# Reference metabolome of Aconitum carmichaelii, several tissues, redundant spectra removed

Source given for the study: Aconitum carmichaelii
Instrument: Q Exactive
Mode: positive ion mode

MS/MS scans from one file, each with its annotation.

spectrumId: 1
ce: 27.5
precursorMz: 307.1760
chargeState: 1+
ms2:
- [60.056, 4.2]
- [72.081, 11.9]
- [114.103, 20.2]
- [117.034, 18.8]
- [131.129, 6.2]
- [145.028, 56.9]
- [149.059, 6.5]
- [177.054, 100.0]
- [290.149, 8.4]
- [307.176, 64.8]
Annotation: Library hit: Feruloyl agmatine; C15H22N4O3; [M+H]+; COc1cc(C=CC(=O)NCCCCN=C(N)N)ccc1O.
Peak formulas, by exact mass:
72.081 = C4H10N+
114.103 = C5H12N3+ (*CCCCN=C(N)N)
131.129 = C5H15N4+ (*NCCCCN=C(N)N)
145.028 = C9H5O2+ (loss of C6H18N4O)
177.054 = C10H9O3+ feruloyl acylium
307.176 = C15H23N4O3+ precursor

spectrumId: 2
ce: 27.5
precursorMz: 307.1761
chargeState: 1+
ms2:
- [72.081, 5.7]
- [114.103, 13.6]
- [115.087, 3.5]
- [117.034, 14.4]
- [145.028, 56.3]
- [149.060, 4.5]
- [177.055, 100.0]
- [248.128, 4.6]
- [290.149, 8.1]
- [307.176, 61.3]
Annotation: Neutral formula C15H22N4O3 ([M+H]+); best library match Feruloyl agmatine, SMILES COc1cc(C=CC(=O)NCCCCN=C(N)N)ccc1O.
Peak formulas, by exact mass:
72.081 = C4H10N+
114.103 = C5H12N3+ (*CCCCN=C(N)N)
145.028 = C9H5O2+ (loss of C6H18N4O)
177.055 = C10H9O3+ feruloyl acylium
307.176 = C15H23N4O3+ precursor

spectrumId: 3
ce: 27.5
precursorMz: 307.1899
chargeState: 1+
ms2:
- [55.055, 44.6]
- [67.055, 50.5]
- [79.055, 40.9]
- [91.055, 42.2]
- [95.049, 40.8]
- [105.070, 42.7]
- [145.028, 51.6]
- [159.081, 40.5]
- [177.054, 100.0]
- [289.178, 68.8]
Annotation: Composition C18H27O4+; not identified further. Confidence 0.96.
Peak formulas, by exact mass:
55.055 = C4H7+
67.055 = C5H7+
79.055 = C6H7+
91.055 = C7H7+
95.049 = C6H7O+
105.070 = C8H9+
145.028 = C9H5O2+ (loss of C9H22O2)
159.081 = C11H11O+ (loss of C7H16O3)
177.054 = C10H9O3+ (loss of C8H18O)
